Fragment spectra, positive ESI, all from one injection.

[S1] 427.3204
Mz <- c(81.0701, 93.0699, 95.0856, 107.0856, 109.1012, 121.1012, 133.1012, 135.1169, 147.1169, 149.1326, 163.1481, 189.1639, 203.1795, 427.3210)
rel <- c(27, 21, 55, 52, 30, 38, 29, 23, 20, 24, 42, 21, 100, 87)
ion <- c("C6H9+", "C7H9+", "C7H11+", "C8H11+", "C8H13+", NA, NA, NA, NA, NA, "C12H19+", "C14H21+", "C15H23+", "C28H43O3+ (precursor)")
Annotation: Ion formula C28H43O3+; adduct and structure open. Retention time: 5.6 min.

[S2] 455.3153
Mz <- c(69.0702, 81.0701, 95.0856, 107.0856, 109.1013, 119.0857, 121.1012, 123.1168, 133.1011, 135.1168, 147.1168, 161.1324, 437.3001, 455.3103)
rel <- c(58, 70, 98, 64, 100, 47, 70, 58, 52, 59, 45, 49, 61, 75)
ion <- c("C5H9+", "C6H9+", "C7H11+", "C8H11+", "C8H13+", "C9H11+", NA, NA, NA, NA, NA, NA, NA, NA)
Annotation: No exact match. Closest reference: enoxolone, CC1(C(=O)O)CCC2(C)CCC3(C)C(=CC(=O)C4C5(C)CCC(O)C(C)(C)C5CCC43C)C2C1 ([M+H-H2O]+ 453.3363), shifted by +1.9793 (+O -CH2). That gives C29H43O4+. Treat the relationship as a lead only. Retention time: 5.7 min.

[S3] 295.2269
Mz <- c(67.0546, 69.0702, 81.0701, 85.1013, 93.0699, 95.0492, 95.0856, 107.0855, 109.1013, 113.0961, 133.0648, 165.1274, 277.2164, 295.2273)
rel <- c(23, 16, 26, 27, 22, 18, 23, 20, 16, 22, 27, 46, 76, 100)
ion <- c("C5H7+", "C5H9+", "C6H9+", "C6H13+", "C7H9+", "C6H7O+", "C7H11+", "C8H11+", "C8H13+", "C7H13O+", "C9H9O+", "C11H17O+", "C18H29O2+ (H2O lost)", "C18H31O3+ (precursor)")
Annotation: Ion formula C18H31O3+; adduct and structure open. Retention time: 5.6 min.

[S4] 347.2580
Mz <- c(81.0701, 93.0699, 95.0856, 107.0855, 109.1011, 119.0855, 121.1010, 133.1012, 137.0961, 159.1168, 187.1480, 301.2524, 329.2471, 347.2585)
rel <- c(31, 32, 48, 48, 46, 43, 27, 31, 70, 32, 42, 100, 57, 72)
ion <- c("C6H9+", "C7H9+", "C7H11+", "C8H11+", "C8H13+", "C9H11+", NA, NA, "C9H13O+", NA, NA, "C21H33O+ (CH2O2 lost)", "C22H33O2+ (H2O lost)", "C22H35O3+ (precursor)")
Annotation: Ion formula C22H35O3+; adduct and structure open. Retention time: 5.2 min.

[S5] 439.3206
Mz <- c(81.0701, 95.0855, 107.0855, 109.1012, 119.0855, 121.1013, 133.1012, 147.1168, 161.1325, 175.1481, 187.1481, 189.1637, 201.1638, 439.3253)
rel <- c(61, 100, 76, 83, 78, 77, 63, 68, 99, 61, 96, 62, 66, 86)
ion <- c("C6H9+", "C7H11+", "C8H11+", "C8H13+", "C9H11+", NA, NA, NA, NA, NA, NA, "C14H21+", "C15H21+", "C29H43O3+ (precursor)")
Annotation: Level 3: related to the [M+H]+ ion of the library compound, CC(=CCCC(C)C1CCC2(C)C3=CCC4C(C)(C)C(=O)CCC4(C)C3CCC12C)C(=O)O, with -CH4 (-16.0313 Da). That gives C29H42O3 ([M+H]+). The link is tentative. Retention time: 5.6 min.

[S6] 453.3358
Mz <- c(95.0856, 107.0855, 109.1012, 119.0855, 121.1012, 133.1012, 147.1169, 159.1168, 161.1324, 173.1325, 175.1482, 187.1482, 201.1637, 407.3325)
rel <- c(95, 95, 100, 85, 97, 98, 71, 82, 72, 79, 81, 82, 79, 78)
ion <- c("C7H11+", "C8H11+", "C8H13+", "C9H11+", NA, NA, NA, NA, NA, NA, NA, NA, "C15H21+", "C29H43O+ (CH2O2 lost)")
Annotation: Ion formula C30H45O3+; adduct and structure open. Class: Prenol lipids. Retention time: 5.3 min.

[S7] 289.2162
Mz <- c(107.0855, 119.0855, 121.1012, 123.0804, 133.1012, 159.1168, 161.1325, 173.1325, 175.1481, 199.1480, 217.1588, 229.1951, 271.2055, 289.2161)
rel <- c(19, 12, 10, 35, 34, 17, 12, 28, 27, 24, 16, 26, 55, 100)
ion <- c("C8H11+", "C9H11+", NA, "C8H11O+", NA, NA, NA, NA, NA, "C15H19+ (C4H10O2 lost)", "C15H21O+ (C4H8O lost)", "C17H25+ (C2H4O2 lost)", "C19H27O+ (H2O lost)", "C19H29O2+ (precursor)")
Annotation: Ion formula C19H29O2+; adduct and structure open. Retention time: 5.3 min.

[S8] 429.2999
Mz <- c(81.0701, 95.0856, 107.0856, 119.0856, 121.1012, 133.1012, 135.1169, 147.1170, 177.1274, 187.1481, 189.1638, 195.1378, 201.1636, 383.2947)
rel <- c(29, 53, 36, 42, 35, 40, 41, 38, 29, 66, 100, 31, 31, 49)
ion <- c("C6H9+", "C7H11+", "C8H11+", "C9H11+", NA, NA, NA, NA, "C12H17O+", NA, "C14H21+", "C12H19O2+", "C15H21+", "C26H39O2+ (CH2O2 lost)")
Annotation: Ion formula C27H41O4+; adduct and structure open. Retention time: 5.6 min.

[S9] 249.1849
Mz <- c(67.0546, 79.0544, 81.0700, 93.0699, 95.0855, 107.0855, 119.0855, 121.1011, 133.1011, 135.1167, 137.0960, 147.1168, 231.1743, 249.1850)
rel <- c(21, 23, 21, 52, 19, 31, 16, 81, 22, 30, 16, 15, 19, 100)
ion <- c("C5H7+", "C6H7+", "C6H9+", "C7H9+", "C7H11+", "C8H11+", "C9H11+", NA, NA, NA, "C9H13O+", NA, "C16H23O+ (H2O lost)", "C16H25O2+ (precursor)")
Annotation: Ion formula C16H25O2+; adduct and structure open. Retention time: 5.2 min.

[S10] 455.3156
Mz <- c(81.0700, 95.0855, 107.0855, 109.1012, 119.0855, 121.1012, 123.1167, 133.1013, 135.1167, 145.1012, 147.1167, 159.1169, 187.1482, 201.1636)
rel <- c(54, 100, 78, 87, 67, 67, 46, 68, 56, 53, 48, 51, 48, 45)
ion <- c("C6H9+", "C7H11+", "C8H11+", "C8H13+", "C9H11+", NA, NA, NA, NA, NA, NA, NA, NA, "C15H21+")
Annotation: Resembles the [M+H-H2O]+ spectrum of enoxolone (CC1(C(=O)O)CCC2(C)CCC3(C)C(=CC(=O)C4C5(C)CCC(O)C(C)(C)C5CCC43C)C2C1, m/z 453.3363); the precursor differs by +O -CH2. That gives C29H43O4+. The formula is firmer than the structure. Retention time: 5.2 min.

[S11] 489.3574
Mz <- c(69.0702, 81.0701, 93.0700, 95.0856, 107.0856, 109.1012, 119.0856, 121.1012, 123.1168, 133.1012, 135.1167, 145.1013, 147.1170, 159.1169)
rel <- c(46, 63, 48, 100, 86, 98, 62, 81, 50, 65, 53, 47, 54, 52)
ion <- c("C5H9+", "C6H9+", "C7H9+", "C7H11+", "C8H11+", "C8H13+", "C9H11+", NA, NA, NA, NA, NA, NA, NA)
Annotation: Ion formula C30H49O5+; adduct and structure open. Retention time: 5.4 min.

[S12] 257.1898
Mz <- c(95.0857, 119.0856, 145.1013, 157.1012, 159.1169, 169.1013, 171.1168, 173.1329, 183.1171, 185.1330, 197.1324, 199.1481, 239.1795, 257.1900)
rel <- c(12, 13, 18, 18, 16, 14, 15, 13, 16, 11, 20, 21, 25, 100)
ion <- c("C7H11+", "C9H11+", NA, NA, NA, "C13H13+ (C5H12O lost)", NA, NA, "C14H15+ (C4H10O lost)", "C14H17+ (C4H8O lost)", "C15H17+ (C3H8O lost)", "C15H19+ (C3H6O lost)", "C18H23+ (H2O lost)", "C18H25O+ (precursor)")
Annotation: Ion formula C18H25O+; adduct and structure open. Retention time: 5.3 min.

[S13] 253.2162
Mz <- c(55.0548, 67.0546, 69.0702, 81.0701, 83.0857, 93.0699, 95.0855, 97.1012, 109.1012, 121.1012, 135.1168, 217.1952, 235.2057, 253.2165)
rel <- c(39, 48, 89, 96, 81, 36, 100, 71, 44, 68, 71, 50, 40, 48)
ion <- c("C4H7+", "C5H7+", "C5H9+", "C6H9+", "C6H11+", "C7H9+", "C7H11+", "C7H13+", "C8H13+", NA, NA, "C16H25+ (2 H2O lost)", "C16H27O+ (H2O lost)", "C16H29O2+ (precursor)")
Annotation: Ion formula C16H29O2+; adduct and structure open. Class: Fatty Acyls. Retention time: 5.4 min.

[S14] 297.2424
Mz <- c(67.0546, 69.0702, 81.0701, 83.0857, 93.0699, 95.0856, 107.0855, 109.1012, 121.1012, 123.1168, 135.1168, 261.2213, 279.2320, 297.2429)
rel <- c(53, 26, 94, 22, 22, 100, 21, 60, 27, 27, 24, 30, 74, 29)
ion <- c("C5H7+", "C5H9+", "C6H9+", "C6H11+", "C7H9+", "C7H11+", "C8H11+", "C8H13+", NA, NA, NA, "C18H29O+ (2 H2O lost)", "C18H31O2+ (H2O lost)", "C18H33O3+ (precursor)")
Annotation: Ion formula C18H33O3+; adduct and structure open. Retention time: 5.3 min.

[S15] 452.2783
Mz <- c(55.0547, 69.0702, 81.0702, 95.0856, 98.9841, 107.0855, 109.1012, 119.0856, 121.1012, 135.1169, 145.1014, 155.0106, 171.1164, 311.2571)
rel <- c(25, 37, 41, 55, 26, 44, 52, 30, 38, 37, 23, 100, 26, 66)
ion <- c("C4H7+", "C5H9+", "C6H9+", "C7H11+", "H4O4P+", "C8H11+", "C8H13+", "C9H11+", NA, NA, NA, "C3H8O5P+", NA, NA)
Annotation: Level 3: LPE 16:1 | C21H42NO7P | [M+H]+. The chain is known only by its carbons and double bonds. Retention time: 5.7 min.

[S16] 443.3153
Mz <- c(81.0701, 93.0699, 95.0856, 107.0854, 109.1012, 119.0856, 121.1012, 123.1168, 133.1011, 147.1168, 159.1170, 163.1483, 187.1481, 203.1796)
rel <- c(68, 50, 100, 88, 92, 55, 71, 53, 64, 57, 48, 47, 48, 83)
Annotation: Unassigned. Retention time: 5.2 min.

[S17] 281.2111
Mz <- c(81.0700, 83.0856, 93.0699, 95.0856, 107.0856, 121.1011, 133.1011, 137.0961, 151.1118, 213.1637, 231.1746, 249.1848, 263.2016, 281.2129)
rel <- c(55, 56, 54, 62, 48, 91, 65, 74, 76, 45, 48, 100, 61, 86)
ion <- c("C6H9+", "C6H11+", "C7H9+", "C7H11+", "C8H11+", NA, NA, "C9H13O+", "C10H15O+", NA, NA, NA, "C17H27O2+ (H2O lost)", "C17H29O3+ (precursor)")
Annotation: Level 3: related to FA 18:3;O, with -CH2 (-14.0157 Da). That gives C17H28O3 ([M+H]+). The link is tentative. Retention time: 5.2 min.

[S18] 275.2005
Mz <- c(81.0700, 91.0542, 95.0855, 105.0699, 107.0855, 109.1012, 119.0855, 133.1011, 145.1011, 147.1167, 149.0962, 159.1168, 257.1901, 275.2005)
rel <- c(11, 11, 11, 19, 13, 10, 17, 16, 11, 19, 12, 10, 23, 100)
ion <- c("C6H9+", "C7H7+", "C7H11+", "C8H9+", "C8H11+", "C8H13+", "C9H11+", NA, NA, NA, "C10H13O+", NA, "C18H25O+ (H2O lost)", "C18H27O2+ (precursor)")
Annotation: Ion formula C18H27O2+; adduct and structure open. Class: Fatty Acyls. Retention time: 5.2 min.

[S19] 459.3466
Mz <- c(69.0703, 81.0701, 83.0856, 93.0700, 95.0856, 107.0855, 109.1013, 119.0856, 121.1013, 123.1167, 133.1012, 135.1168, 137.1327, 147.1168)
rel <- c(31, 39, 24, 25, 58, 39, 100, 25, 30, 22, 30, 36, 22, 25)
ion <- c("C5H9+", "C6H9+", "C6H11+", "C7H9+", "C7H11+", "C8H11+", "C8H13+", "C9H11+", NA, NA, NA, NA, "C10H17+", NA)
Annotation: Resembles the [M+H]+ spectrum of Ergosterol peroxide (CC(C)C(C)C=CC(C)C1CCC2C1(C)CCC1C23C=CC2(CC(O)CCC12C)OO3, m/z 429.3363); the precursor differs by +CH2O. Formula C29H46O4, [M+H]+. The link is tentative. Retention time: 5.5 min.

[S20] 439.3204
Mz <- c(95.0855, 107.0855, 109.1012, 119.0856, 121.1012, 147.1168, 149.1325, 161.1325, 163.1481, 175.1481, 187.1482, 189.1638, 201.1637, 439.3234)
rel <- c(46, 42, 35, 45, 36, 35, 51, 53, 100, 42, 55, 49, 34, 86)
ion <- c("C7H11+", "C8H11+", "C8H13+", "C9H11+", NA, NA, NA, NA, "C12H19+", NA, NA, "C14H21+", "C15H21+", "C29H43O3+ (precursor)")
Annotation: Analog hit: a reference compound | CC(=CCCC(C)C1CCC2(C)C3=CCC4C(C)(C)C(=O)CCC4(C)C3CCC12C)C(=O)O | [M+H]+ | delta -16.0313 | -CH4. Formula C29H42O3, [M+H]+. The formula is firmer than the structure. Retention time: 5.2 min.

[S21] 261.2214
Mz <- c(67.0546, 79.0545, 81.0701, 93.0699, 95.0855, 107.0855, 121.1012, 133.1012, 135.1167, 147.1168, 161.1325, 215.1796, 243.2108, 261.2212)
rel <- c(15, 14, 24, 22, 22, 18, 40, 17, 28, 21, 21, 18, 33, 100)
ion <- c("C5H7+", "C6H7+", "C6H9+", "C7H9+", "C7H11+", "C8H11+", NA, NA, NA, NA, NA, "C16H23+ (C2H6O lost)", "C18H27+ (H2O lost)", "C18H29O+ (precursor)")
Annotation: Ion formula C18H29O+; adduct and structure open. Retention time: 5.4 min.

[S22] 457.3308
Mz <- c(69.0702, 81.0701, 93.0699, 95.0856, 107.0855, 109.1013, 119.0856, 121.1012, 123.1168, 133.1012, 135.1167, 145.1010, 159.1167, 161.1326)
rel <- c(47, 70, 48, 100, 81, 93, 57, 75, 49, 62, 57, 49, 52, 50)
ion <- c("C5H9+", "C6H9+", "C7H9+", "C7H11+", "C8H11+", "C8H13+", "C9H11+", NA, NA, NA, NA, NA, NA, NA)
Annotation: Ion formula C29H45O4+; adduct and structure open. Retention time: 5.6 min.

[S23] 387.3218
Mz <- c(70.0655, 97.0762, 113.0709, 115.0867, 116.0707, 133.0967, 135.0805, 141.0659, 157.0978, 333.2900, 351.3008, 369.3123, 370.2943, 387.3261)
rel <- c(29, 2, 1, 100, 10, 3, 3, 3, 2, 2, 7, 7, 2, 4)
ion <- c("C4H8N+", NA, "C5H9N2O+", "C5H11N2O+", "C5H10NO2+", NA, NA, NA, NA, NA, "C21H39N2O2+ (2 H2O lost)", "C21H41N2O3+ (H2O lost)", NA, "C21H43N2O4+ (precursor)")
Annotation: Tentative: 3-hydroxyhexadecanoyl ornithine (C21H42N2O4, [M+H]+), CCCCCCCCCCCCCC(O)CC(=O)NC(CCCN)C(=O)O, or a close isomer. The spectrum does not separate it from (3-hydroxypentadecanoyl)lysine. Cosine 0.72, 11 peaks. Retention time: 5.5 min.

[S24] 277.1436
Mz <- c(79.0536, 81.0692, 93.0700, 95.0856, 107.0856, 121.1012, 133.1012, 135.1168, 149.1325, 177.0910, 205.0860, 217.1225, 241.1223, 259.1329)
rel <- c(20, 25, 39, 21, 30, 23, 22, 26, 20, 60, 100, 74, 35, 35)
ion <- c("C6H7+", "C6H9+", "C7H9+", "C7H11+", "C8H11+", NA, NA, NA, NA, "C11H13O2+", "C12H13O3+ (C4H8O lost)", "C14H17O2+ (C2H4O2 lost)", "C16H17O2+ (2 H2O lost)", "C16H19O3+ (H2O lost)")
Annotation: Ion formula C16H21O4+; adduct and structure open. Retention time: 5.6 min.

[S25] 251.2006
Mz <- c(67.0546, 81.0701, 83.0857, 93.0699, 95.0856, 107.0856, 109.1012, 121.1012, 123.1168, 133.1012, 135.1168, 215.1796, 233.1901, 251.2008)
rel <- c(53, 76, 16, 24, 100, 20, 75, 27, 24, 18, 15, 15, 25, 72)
ion <- c("C5H7+", "C6H9+", "C6H11+", "C7H9+", "C7H11+", "C8H11+", "C8H13+", NA, NA, NA, NA, "C16H23+ (2 H2O lost)", "C16H25O+ (H2O lost)", "C16H27O2+ (precursor)")
Annotation: Ion formula C16H27O2+; adduct and structure open. Retention time: 5.5 min.

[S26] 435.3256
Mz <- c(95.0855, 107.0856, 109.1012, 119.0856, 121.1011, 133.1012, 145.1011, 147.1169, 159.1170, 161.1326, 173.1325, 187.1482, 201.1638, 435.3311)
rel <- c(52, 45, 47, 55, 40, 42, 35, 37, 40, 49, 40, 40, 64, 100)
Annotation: No confident match or formula. Retention time: 5.3 min.

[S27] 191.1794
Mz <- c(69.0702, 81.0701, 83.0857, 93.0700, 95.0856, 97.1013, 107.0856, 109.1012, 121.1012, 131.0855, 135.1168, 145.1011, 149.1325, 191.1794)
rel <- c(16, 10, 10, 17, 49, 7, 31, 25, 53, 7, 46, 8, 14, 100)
ion <- c("C5H9+", "C6H9+", "C6H11+", "C7H9+ (C7H14 lost)", "C7H11+ (C7H12 lost)", "C7H13+ (C7H10 lost)", "C8H11+ (C6H12 lost)", "C8H13+ (C6H10 lost)", NA, NA, NA, NA, NA, "C14H23+ (precursor)")
Annotation: Ion formula C14H23+; adduct and structure open. Retention time: 5.5 min.

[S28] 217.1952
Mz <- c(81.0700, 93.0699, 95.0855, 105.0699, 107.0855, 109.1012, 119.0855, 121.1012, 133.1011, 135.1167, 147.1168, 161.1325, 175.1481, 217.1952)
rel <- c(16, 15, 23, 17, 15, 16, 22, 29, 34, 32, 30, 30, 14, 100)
ion <- c("C6H9+", "C7H9+", "C7H11+", "C8H9+", "C8H11+", "C8H13+", "C9H11+ (C7H14 lost)", NA, NA, NA, NA, NA, NA, "C16H25+ (precursor)")
Annotation: Ion formula C16H25+; adduct and structure open. Possibly formed in the source. Retention time: 5.3 min.

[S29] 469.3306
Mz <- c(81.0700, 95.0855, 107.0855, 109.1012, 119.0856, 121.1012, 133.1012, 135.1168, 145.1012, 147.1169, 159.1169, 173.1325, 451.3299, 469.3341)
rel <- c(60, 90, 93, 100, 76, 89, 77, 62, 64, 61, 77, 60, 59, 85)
ion <- c("C6H9+", "C7H11+", "C8H11+", "C8H13+", "C9H11+", NA, NA, NA, NA, NA, NA, NA, NA, "C30H45O4+ (precursor)")
Annotation: Likely formula C30H44O4 ([M+H]+, ion C30H45O4+). Class: Prenol lipids. Retention time: 5.4 min.

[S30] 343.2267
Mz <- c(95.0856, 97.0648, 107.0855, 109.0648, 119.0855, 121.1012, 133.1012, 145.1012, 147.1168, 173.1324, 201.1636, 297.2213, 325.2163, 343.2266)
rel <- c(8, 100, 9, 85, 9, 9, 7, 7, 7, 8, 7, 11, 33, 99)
ion <- c("C7H11+", "C6H9O+", "C8H11+", "C7H9O+", "C9H11+", NA, NA, NA, NA, NA, "C15H21+", "C21H29O+ (CH2O2 lost)", "C22H29O2+ (H2O lost)", "C22H31O3+ (precursor)")
Annotation: Ion formula C22H31O3+; adduct and structure open. Class: Steroids and steroid derivatives. Retention time: 5.7 min.

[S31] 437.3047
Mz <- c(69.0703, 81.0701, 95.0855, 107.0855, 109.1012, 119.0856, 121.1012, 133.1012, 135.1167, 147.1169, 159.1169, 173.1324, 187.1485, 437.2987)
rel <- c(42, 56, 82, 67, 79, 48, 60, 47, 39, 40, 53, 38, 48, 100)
ion <- c("C5H9+", "C6H9+", "C7H11+", "C8H11+", "C8H13+", "C9H11+", NA, NA, NA, NA, NA, NA, NA, NA)
Annotation: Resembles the [M+H-H2O]+ spectrum of enoxolone (CC1(C(=O)O)CCC2(C)CCC3(C)C(=CC(=O)C4C5(C)CCC(O)C(C)(C)C5CCC43C)C2C1, m/z 453.3363); the precursor differs by -CH4. That gives C29H41O3+. The scaffold is a hypothesis. Retention time: 5.7 min.

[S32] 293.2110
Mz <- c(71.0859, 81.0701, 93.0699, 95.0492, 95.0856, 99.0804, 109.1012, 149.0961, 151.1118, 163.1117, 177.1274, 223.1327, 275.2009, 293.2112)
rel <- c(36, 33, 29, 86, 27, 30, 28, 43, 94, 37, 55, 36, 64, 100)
ion <- c("C5H11+", "C6H9+", "C7H9+", "C6H7O+", "C7H11+", "C6H11O+", "C8H13+", "C10H13O+", "C10H15O+", "C11H15O+", "C12H17O+", "C13H19O3+ (C5H10 lost)", "C18H27O2+ (H2O lost)", "C18H29O3+ (precursor)")
Annotation: Ion formula C18H29O3+; adduct and structure open. Retention time: 5.2 min.

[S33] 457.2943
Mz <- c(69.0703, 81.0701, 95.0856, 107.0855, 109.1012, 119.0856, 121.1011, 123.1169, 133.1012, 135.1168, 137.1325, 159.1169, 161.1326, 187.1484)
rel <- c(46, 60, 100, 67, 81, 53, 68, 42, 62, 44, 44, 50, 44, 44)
ion <- c("C5H9+", "C6H9+", "C7H11+", "C8H11+", "C8H13+", "C9H11+", NA, NA, NA, NA, "C10H17+", NA, NA, NA)
Annotation: Ion formula C28H41O5+; adduct and structure open. Retention time: 5.6 min.

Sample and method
Source given for the study: environmental samples
Instrument: Q Exactive
Preparation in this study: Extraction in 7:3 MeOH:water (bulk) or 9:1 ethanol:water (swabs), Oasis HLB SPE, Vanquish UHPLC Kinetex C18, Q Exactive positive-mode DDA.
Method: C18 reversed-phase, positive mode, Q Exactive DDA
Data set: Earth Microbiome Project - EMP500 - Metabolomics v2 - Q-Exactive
